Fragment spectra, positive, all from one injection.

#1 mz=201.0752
s (above 33% of base peak)	155.0696 [C8H11O3+ (loss of CH2O2)], 201.0734 [C9H13O5+ (precursor)]
m (8-33%)	99.0434 [C5H7O2+ (loss of C4H6O3)], 137.0591 [C8H9O2+ (loss of CH2O2 + H2O)], 141.0540 [C7H9O3+ (loss of C2H4O2)], 165.0546 [C9H9O3+ (loss of 2 H2O)], 173.0954, 183.0653 [C9H11O4+ (loss of H2O)]
w (below 8%)	93.0699 [C7H9+ (loss of C2H4O5)], 113.0593 [C6H9O2+ (loss of C3H4O3)], 123.0438 [C7H7O2+ (loss of C2H6O3)], 145.0642, 145.1010, 159.0806, 159.1167, 173.0596, 177.0693, 183.0802
Annotation: Ion formula C9H13O5+; adduct and structure open. It comes off at 1.7 min.

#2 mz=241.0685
s (above 33% of base peak)	241.0672 [C9H14NaO6+ (precursor)]
m (8-33%)	223.0569 [C9H12NaO5+ (loss of H2O)]
w (below 8%)	127.1209, 139.0355 [C5H8NaO3+ (loss of C4H6O3)], 149.0581 [C9H9O2+ (loss of H5NaO4)], 153.0531 [C8H9O3+ (loss of CH5NaO3)], 167.0690 [C9H11O3+ (loss of H3NaO3)], 177.0519 [C8H10NaO3+ (loss of CH2O2 + H2O)], 179.0674 [C8H12NaO3+ (loss of CH2O3)], 181.0475, 181.0843, 195.0625 [C8H12NaO4+ (loss of CH2O2)], 195.0993, 197.0777 [C8H14NaO4+ (loss of CO2)], 205.0484, 205.0838, 213.0897, 223.0948
Annotation: Likely formula C9H14O6 ([M+Na]+, ion C9H14NaO6+). It comes off at 1.8 min.

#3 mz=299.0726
s (above 33% of base peak)	299.0735 [C11H16NaO8+ (precursor)]
m (8-33%)	253.0680 [C10H14NaO6+ (loss of CH2O2)], 281.0623 [C11H14NaO7+ (loss of H2O)]
w (below 8%)	153.0533 [C8H9O3+ (loss of C3H7NaO5)], 155.0316 [C5H8NaO4+ (loss of C6H8O4)], 165.0530 [C9H9O3+ (loss of C2H7NaO5)], 169.0471 [C6H10NaO4+ (loss of C5H6O4)], 181.0479 [C9H9O4+ (loss of C2H7NaO4)], 183.0276 [C8H7O5+ (loss of C3H9NaO3)], 195.0641 [C10H11O4+ (loss of CH5NaO4)], 197.0412 [C7H10NaO5+ (loss of C4H6O3)], 209.0772 [C9H14NaO4+ (loss of C2H2O4)], 219.0605, 237.0720 [C10H14NaO5+ (loss of CH2O3)], 237.1093, 239.0525 [C9H12NaO6+ (loss of C2H4O2)], 255.0840, 281.0941
Annotation: Likely formula C11H16O8 ([M+Na]+, ion C11H16NaO8+). It comes off at 2.1 min.

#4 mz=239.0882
s (above 33% of base peak)	239.0882 [C10H16NaO5+ (precursor)]
m (8-33%)	221.0782 [C10H14NaO4+ (loss of H2O)]
w (below 8%)	89.0592 [C4H9O2+ (loss of C6H7NaO3)], 111.0436 [C6H7O2+ (loss of C4H9NaO3)], 133.0856 [C6H13O3+ (loss of C4H3NaO2)], 137.0589 [C8H9O2+ (loss of C2H7NaO3)], 151.0750 [C9H11O2+ (loss of CH5NaO3)], 165.0909 [C10H13O2+ (loss of H3NaO3)], 175.0741, 177.0880 [C9H14NaO2+ (loss of CH2O3)], 179.0696 [C10H11O3+ (loss of H5NaO2)], 179.1063, 181.0467 [C7H10NaO4+ (loss of C3H6O)], 193.0850, 195.0623 [C8H12NaO4+ (loss of C2H4O)], 197.0807 [C10H13O4+ (loss of H3NaO)], 203.0706, 221.1537
Annotation: Likely formula C10H16O5 ([M+Na]+, ion C10H16NaO5+). It comes off at 2.3 min.

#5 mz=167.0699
s (above 33% of base peak)	139.0748 [C8H11O2+ (loss of CO)], 167.0708 [C9H11O3+ (precursor)]
m (8-33%)	121.0643 [C8H9O+ (loss of CH2O2)]
w (below 8%)	79.0537 [C6H7+ (loss of C3H4O3)], 93.0693 [C7H9+ (loss of C2H2O3)], 97.0643, 107.0486 [C7H7O+ (loss of C2H4O2)], 107.0851, 109.0644, 111.0796 [C7H11O+ (loss of C2O2)], 121.1007, 123.0798, 125.0591, 139.0385, 143.0697, 149.0592 [C9H9O2+ (loss of H2O)], 149.0956
Annotation: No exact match. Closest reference: Caffeic acid, O=C(O)C=Cc1ccc(O)c(O)c1 ([M+H-H2O]+ 163.0390), shifted by +4.0313 (+H4). (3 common, 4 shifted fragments) Ion formula C9H11O3+. The scaffold is a hypothesis. It comes off at 2.5 min.

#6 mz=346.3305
s (above 33% of base peak)	310.3096 [C20H40NO+ (loss of 2 H2O)], 328.3201 [C20H42NO2+ (loss of H2O)]
m (8-33%)	346.3305 [C20H44NO3+ (precursor)]
Annotation: Likely formula C20H43NO3 ([M+H]+, ion C20H44NO3+). It comes off at 5.2 min.

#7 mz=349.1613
s (above 33% of base peak)	349.1605 [C17H26NaO6+ (precursor)]
w (below 8%)	107.0850 [C8H11+], 177.0892, 179.0680 [C8H12NaO3+ (loss of C9H14O3)], 205.1213 [C13H17O2+ (loss of C4H9NaO4)], 233.1139 [C12H18NaO3+ (loss of C5H8O3)], 275.1264 [C16H19O4+ (loss of CH7NaO2)], 285.1469, 285.1838, 287.1606 [C16H24NaO3+ (loss of CH2O3)], 289.1400 [C15H22NaO4+ (loss of C2H4O2)], 291.1552 [C15H24NaO4+ (loss of C2H2O2)], 303.1570, 305.1711 [C16H26NaO4+ (loss of CO2)], 313.1787, 317.1332, 331.1513, 331.1886
Annotation: Likely formula C17H26O6 ([M+Na]+, ion C17H26NaO6+). It comes off at 5.9 min.

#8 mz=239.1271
s (above 33% of base peak)	179.1060 [C11H15O2+ (loss of C2H4O2)]
m (8-33%)	133.1007 [C10H13+ (loss of C3H6O4)], 135.1163 [C10H15+ (loss of C3H4O4)], 161.0956 [C11H13O+ (loss of C2H6O3)], 221.1161 [C13H17O3+ (loss of H2O)], 221.1524, 239.1278 [C13H19O4+ (precursor)]
w (below 8%)	107.0850 [C8H11+ (loss of C5H8O4)], 137.0958 [C9H13O+ (loss of C4H6O3)], 151.1113 [C10H15O+ (loss of C3H4O3)], 179.0697 [C10H11O3+ (loss of C3H8O)], 181.0854, 193.1214 [C12H17O2+ (loss of CH2O2)], 197.1171 [C11H17O3+ (loss of C2H2O)], 203.1062 [C13H15O2+ (loss of 2 H2O)], 207.1012
Annotation: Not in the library, but it fragments like Loliolide (CC1(C)CC(O)CC2(C)OC(=O)C=C12) offset by +42.0106 = +C2H2O. (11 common, 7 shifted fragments) Ion C13H19O4+, neutral C13H18O4. Probably an acetyl group added; the site is not known. The link is tentative. It comes off at 6.3 min.

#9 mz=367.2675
s (above 33% of base peak)	85.1006 [C6H13+], 89.0591 [C4H9O2+], 133.0853 [C6H13O3+]
m (8-33%)	107.0698 [C4H11O3+], 177.1121 [C8H17O4+ (loss of C10H22O3)]
w (below 8%)	69.0699, 109.1003, 117.0902 [C6H13O2+], 129.1272 [C8H17O+], 173.1533 [C10H21O2+ (loss of C8H18O5)], 237.1086, 251.1236, 263.1597, 286.0350, 288.0311, 307.1503, 307.1866, 349.1965
Annotation: Likely formula C18H38O7 ([M+H]+, ion C18H39O7+). Likely class: Organooxygen compounds. It comes off at 7.2 min.
Possible structures for C18H38O7 [M+H]+ (probability): CCC(C)CCOCCOCCOCCOCCOCCOCCO (9%); CCCCCCOCCOCCOCCOCCOCCOCCO (8%); not listed (83%)

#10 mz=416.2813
s (above 33% of base peak)	126.0213 [C2H8NO3S+]
m (8-33%)	95.0849 [C7H11+], 109.1007 [C8H13+], 123.1163 [C9H15+], 273.2562 [C20H33+ (loss of C2H9NO4S)], 278.1413, 291.2669 [C20H35O+ (loss of C2H7NO3S)], 416.2794 [C22H42NO4S+ (precursor)]
w (below 8%)	69.0694, 81.0693 [C6H9+], 83.0849 [C6H11+], 97.1005 [C7H13+], 137.1318 [C10H17+], 149.1319 [C11H17+], 165.1269, 208.0629, 264.1251, 290.1409
Annotation: C22H41NO4S, [M+H]+: FA 20:2 amide of taurine or an isomer (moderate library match). Class: N-acyl amide. It comes off at 7.2 min.

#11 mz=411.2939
s (above 33% of base peak)	85.1006 [C6H13+], 89.0591 [C4H9O2+], 133.0854 [C6H13O3+]
m (8-33%)	107.0698 [C4H11O3+], 177.1115 [C8H17O4+]
w (below 8%)	69.0695 [C5H9+], 73.0644, 87.0434 [C4H7O2+], 117.0909 [C6H13O2+], 129.1268 [C8H17O+], 130.0856, 173.1526 [C10H21O2+]
Annotation: Likely formula C20H42O8 ([M+H]+, ion C20H43O8+). Likely class: Organooxygen compounds. It comes off at 7.3 min.
Possible structures for C20H42O8 [M+H]+ (probability): CCCCCCOCCOCCOCCOCCOCCOCCOCCO (39%); CCC(C)CCOCCOCCOCCOCCOCCOCCOCCO (6%); not listed (55%)

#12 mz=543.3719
s (above 33% of base peak)	85.1007 [C6H13+], 89.0592 [C4H9O2+], 133.0854 [C6H13O3+]
m (8-33%)	107.0699 [C4H11O3+], 117.0905 [C6H13O2+], 177.1115 [C8H17O4+]
w (below 8%)	69.0695, 73.0644 [C4H9O+], 87.0436 [C4H7O2+], 129.1268 [C8H17O+], 173.1529 [C10H21O2+]
Annotation: Ion formula C26H55O11+; adduct and structure open. Likely class: Organooxygen compounds. It comes off at 7.5 min.

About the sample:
Source given for the study: environmental samples
Mass spectrometer: LTQ Orbitrap Elite
Run details: material: sea spray aerosol on filter
Project: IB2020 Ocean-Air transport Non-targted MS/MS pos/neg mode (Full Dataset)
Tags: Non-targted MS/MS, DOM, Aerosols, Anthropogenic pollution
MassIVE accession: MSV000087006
